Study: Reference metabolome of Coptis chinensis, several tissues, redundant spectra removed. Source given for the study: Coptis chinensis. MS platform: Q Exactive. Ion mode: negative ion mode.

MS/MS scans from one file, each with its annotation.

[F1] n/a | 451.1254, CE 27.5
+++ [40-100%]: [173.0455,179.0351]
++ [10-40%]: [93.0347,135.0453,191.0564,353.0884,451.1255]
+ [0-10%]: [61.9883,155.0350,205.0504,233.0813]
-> Likely formula C21H24O11 ([M-H]-, ion C21H23O11-). Likely class: Organooxygen compounds. (p = 0.98).
Annotated peaks: m/z 93.0347 C6H5O-; m/z 135.0453 C8H7O2-; m/z 155.0350 C7H7O4-; m/z 173.0455 C7H9O5-; m/z 179.0351 C9H7O4-; m/z 191.0564 C7H11O6-; m/z 205.0504 C11H9O4-; m/z 233.0813 C13H13O4-; m/z 353.0884 C16H17O9- (C5H6O2 lost); m/z 451.1255 precursor

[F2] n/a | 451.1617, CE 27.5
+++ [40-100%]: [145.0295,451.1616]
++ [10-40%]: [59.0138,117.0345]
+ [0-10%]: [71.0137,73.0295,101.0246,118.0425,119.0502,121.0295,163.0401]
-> Likely formula C22H28O10 ([M-H]-, ion C22H27O10-). (p = 0.99).
Annotated peaks: m/z 59.0138 C2H3O2-; m/z 71.0137 C3H3O2-; m/z 73.0295 C3H5O2-; m/z 101.0246 C4H5O3-; m/z 117.0345 C8H5O-; m/z 119.0502 C8H7O-; m/z 121.0295 C7H5O2-; m/z 145.0295 C9H5O2-; m/z 163.0401 C9H7O3-; m/z 451.1616 precursor

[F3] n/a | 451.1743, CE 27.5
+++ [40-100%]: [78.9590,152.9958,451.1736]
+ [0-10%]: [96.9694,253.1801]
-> Level 4: C19H33O10P | [M-H]-.
Annotated peaks: m/z 78.9590 O3P-; m/z 96.9694 H2O4P-; m/z 152.9958 C3H6O5P-; m/z 253.1801 C15H25O3-; m/z 451.1736 precursor

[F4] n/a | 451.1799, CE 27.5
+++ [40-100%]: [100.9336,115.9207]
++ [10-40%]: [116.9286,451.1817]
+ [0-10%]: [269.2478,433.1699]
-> Unassigned.

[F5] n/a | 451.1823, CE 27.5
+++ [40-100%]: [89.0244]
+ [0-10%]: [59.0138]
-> The ion is best explained as C19H31O12-.
Annotated peaks: m/z 59.0138 C2H3O2-; m/z 89.0244 C3H5O3-

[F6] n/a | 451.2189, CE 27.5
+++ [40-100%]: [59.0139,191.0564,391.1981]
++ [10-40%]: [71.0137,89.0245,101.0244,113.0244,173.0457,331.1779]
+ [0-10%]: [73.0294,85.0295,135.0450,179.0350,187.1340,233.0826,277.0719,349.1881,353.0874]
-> Ion formula C20H35O11-; adduct and structure open. (p = 1.00).
Annotated peaks: m/z 59.0139 C2H3O2-; m/z 71.0137 C3H3O2-; m/z 73.0294 C3H5O2-; m/z 85.0295 C4H5O2-; m/z 89.0245 C3H5O3-; m/z 101.0244 C4H5O3-; m/z 113.0244 C5H5O3-; m/z 135.0450 C8H7O2-; m/z 173.0457 C7H9O5-; m/z 179.0350 C9H7O4-; m/z 187.1340 C10H19O3-; m/z 191.0564 C7H11O6-; m/z 233.0826 C13H13O4-; m/z 331.1779 C16H27O7-; m/z 349.1881 C16H29O8-; m/z 391.1981 C18H31O9- (C2H4O2 lost)

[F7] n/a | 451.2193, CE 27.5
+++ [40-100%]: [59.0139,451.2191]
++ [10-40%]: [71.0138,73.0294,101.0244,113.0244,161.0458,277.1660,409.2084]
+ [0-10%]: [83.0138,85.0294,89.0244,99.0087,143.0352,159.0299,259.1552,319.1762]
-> Likely formula C20H36O11 ([M-H]-, ion C20H35O11-). (p = 0.92).
Annotated peaks: m/z 59.0139 C2H3O2-; m/z 71.0138 C3H3O2-; m/z 73.0294 C3H5O2-; m/z 83.0138 C4H3O2-; m/z 85.0294 C4H5O2-; m/z 89.0244 C3H5O3-; m/z 99.0087 C4H3O3-; m/z 101.0244 C4H5O3-; m/z 113.0244 C5H5O3-; m/z 143.0352 C6H7O4-; m/z 159.0299 C6H7O5-; m/z 161.0458 C6H9O5-; m/z 259.1552 C13H23O5-; m/z 277.1660 C13H25O6-; m/z 319.1762 C15H27O7-; m/z 409.2084 C18H33O10- (C2H2O lost); m/z 451.2191 precursor
Candidates for C20H36O11 [M-H]-, with the chance of each: C=CC(CCCCC)OC1OC(COC2OC(CO)C(O)C(O)C2O)C(O)C(O)C1O 6%; CCC=CCCCCOC1OC(COC2OC(CO)C(O)C(O)C2O)C(O)C(O)C1O (in silico) 5%; C=CC(CCCCC)OC1OC(CO)C(O)C(O)C1OC1OC(CO)C(O)C(O)C1O 4%; other 85%

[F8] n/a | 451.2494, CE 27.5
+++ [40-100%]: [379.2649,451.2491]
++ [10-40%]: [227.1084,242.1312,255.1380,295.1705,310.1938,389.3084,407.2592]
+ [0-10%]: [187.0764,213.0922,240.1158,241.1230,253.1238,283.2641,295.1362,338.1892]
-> Likely formula C28H36O5 ([M-H]-, ion C28H35O5-). (p = 0.97).
Annotated peaks: m/z 187.0764 C12H11O2-; m/z 213.0922 C14H13O2-; m/z 227.1084 C15H15O2-; m/z 241.1230 C16H17O2-; m/z 242.1312 C16H18O2-•; m/z 253.1238 C17H17O2-; m/z 295.1705 C20H23O2-; m/z 310.1938 C21H26O2-•; m/z 379.2649 C26H35O2- (C2O3 lost); m/z 407.2592 C27H35O3- (CO2 lost); m/z 451.2491 precursor

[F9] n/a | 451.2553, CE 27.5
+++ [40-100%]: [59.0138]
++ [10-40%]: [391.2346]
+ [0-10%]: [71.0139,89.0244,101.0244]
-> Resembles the [M+HCOO]- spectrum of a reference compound (CC(O)CCC1C(COC2OC(CO)C(O)C(O)C2O)CC(O)CC1(C)C, m/z 437.2392); the precursor differs by +CH2. Ion C21H39O10-, neutral C20H38O8. Most simply one more CH2 (methylated form or homolog), position undetermined.
Annotated peaks: m/z 59.0138 C2H3O2-; m/z 71.0139 C3H3O2-; m/z 89.0244 C3H5O3-; m/z 101.0244 C4H5O3-; m/z 391.2346 C19H35O8- (C2H4O2 lost)

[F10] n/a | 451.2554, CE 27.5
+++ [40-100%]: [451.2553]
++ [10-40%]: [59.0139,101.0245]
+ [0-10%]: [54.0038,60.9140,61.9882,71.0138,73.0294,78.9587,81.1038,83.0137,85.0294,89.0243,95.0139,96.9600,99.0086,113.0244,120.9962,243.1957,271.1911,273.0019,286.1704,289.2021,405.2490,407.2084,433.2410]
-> Ion formula C21H39O10-; adduct and structure open. (p = 1.00).
Annotated peaks: m/z 59.0139 C2H3O2-; m/z 71.0138 C3H3O2-; m/z 73.0294 C3H5O2-; m/z 83.0137 C4H3O2-; m/z 85.0294 C4H5O2-; m/z 89.0243 C3H5O3-; m/z 95.0139 C5H3O2-; m/z 99.0086 C4H3O3-; m/z 101.0245 C4H5O3-; m/z 113.0244 C5H5O3-; m/z 271.1911 C15H27O4-; m/z 289.2021 C15H29O5-; m/z 405.2490 C20H37O8- (CH2O2 lost); m/z 451.2553 precursor

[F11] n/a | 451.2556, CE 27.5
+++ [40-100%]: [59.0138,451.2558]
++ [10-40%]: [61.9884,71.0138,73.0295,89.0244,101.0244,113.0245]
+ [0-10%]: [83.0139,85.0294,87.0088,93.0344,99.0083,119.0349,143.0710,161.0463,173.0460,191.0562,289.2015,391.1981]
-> Ion formula C21H39O10-; adduct and structure open. (p = 0.99).
Annotated peaks: m/z 59.0138 C2H3O2-; m/z 71.0138 C3H3O2-; m/z 73.0295 C3H5O2-; m/z 83.0139 C4H3O2-; m/z 85.0294 C4H5O2-; m/z 87.0088 C3H3O3-; m/z 89.0244 C3H5O3-; m/z 93.0344 C6H5O-; m/z 99.0083 C4H3O3-; m/z 101.0244 C4H5O3-; m/z 113.0245 C5H5O3-; m/z 119.0349 C4H7O4-; m/z 143.0710 C7H11O3-; m/z 161.0463 C6H9O5-; m/z 173.0460 C7H9O5-; m/z 191.0562 C7H11O6-; m/z 289.2015 C15H29O5-; m/z 391.1981 C18H31O9- (C3H8O lost); m/z 451.2558 precursor

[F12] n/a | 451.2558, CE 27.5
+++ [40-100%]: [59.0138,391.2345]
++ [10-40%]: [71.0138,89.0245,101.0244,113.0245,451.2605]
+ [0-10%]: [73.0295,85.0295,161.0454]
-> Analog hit: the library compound | CC(O)CCC1C(COC2OC(CO)C(O)C(O)C2O)CC(O)CC1(C)C | [M+HCOO]- | delta +14.0157 | +CH2. So [M+HCOO]- of C20H38O8. Probably one more CH2 (methylated form or homolog); the site is not known. The scaffold is a hypothesis.
Annotated peaks: m/z 59.0138 C2H3O2-; m/z 71.0138 C3H3O2-; m/z 73.0295 C3H5O2-; m/z 85.0295 C4H5O2-; m/z 89.0245 C3H5O3-; m/z 101.0244 C4H5O3-; m/z 113.0245 C5H5O3-; m/z 161.0454 C6H9O5-; m/z 391.2345 C19H35O8- (C2H4O2 lost); m/z 451.2605 precursor

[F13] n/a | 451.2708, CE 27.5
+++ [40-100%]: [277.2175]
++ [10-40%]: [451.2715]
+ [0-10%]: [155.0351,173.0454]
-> Ion formula probably C25H39O7-. (p = 0.80).
Annotated peaks: m/z 155.0351 C7H7O4-; m/z 173.0454 C7H9O5-; m/z 277.2175 C18H29O2-; m/z 451.2715 precursor

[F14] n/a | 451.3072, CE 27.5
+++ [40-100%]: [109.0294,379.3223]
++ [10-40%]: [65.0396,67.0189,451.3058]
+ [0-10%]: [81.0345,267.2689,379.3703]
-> Ion formula probably C26H43O6-. (p = 0.84).
Annotated peaks: m/z 65.0396 C5H5-; m/z 67.0189 C4H3O-; m/z 81.0345 C5H5O-; m/z 109.0294 C6H5O2-; m/z 267.2689 C18H35O-; m/z 379.3223 C24H43O3- (C2O3 lost); m/z 451.3058 precursor

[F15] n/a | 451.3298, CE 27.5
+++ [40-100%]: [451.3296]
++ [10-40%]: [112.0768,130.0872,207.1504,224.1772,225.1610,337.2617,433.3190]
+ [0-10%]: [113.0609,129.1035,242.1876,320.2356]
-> Ion formula C24H43N4O4-; adduct and structure open. (p = 0.91).
Annotated peaks: m/z 112.0768 C6H10NO-; m/z 113.0609 C6H9O2-; m/z 129.1035 C6H13N2O-; m/z 130.0872 C6H12NO2-; m/z 207.1504 C12H19N2O-; m/z 224.1772 C12H22N3O-; m/z 225.1610 C12H21N2O2-; m/z 242.1876 C12H24N3O2-; m/z 337.2617 C18H33N4O2-; m/z 433.3190 C24H41N4O3- (H2O lost); m/z 451.3296 precursor

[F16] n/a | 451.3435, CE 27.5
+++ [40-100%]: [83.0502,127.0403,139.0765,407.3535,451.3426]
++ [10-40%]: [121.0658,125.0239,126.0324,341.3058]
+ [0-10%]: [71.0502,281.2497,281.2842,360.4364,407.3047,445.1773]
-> Ion formula probably C27H47O5-. (p = 0.51).
Annotated peaks: m/z 71.0502 C4H7O-; m/z 83.0502 C5H7O-; m/z 121.0658 C8H9O-; m/z 125.0239 C6H5O3-; m/z 126.0324 C6H6O3-•; m/z 127.0403 C6H7O3-; m/z 139.0765 C8H11O2-; m/z 281.2497 C18H33O2-; m/z 281.2842 C19H37O-; m/z 341.3058 C21H41O3-; m/z 407.3535 C26H47O3- (CO2 lost); m/z 451.3426 precursor

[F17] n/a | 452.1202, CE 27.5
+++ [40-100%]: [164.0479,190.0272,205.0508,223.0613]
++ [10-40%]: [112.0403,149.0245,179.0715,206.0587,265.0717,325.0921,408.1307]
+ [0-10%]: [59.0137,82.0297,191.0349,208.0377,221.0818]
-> Formula C20H23NO11 ([M-H]-), rings plus double bonds: 10. No structure assigned.
Annotated peaks: m/z 59.0137 C2H3O2-; m/z 82.0297 C4H4NO-; m/z 112.0403 C5H6NO2-; m/z 149.0245 C8H5O3-; m/z 164.0479 C9H8O3-•; m/z 179.0715 C10H11O3-; m/z 190.0272 C10H6O4-•; m/z 191.0349 C10H7O4-; m/z 205.0508 C11H9O4-; m/z 206.0587 C11H10O4-•; m/z 221.0818 C12H13O4-; m/z 223.0613 C11H11O5-; m/z 265.0717 C13H13O6-; m/z 325.0921 C15H17O8-; m/z 408.1307 C19H22NO9- (CO2 lost)

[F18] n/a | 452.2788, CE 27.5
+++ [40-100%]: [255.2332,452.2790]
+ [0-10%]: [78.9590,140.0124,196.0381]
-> lysophosphatidylethanolamine; LPE 16:0; C21H44NO7P; [M-H]-. Branching and the place of the chain on the backbone are not determined.
Annotated peaks: m/z 78.9590 O3P-; m/z 140.0124 C2H7NO4P-; m/z 196.0381 C5H11NO5P-; m/z 255.2332 C16H31O2-; m/z 452.2790 precursor
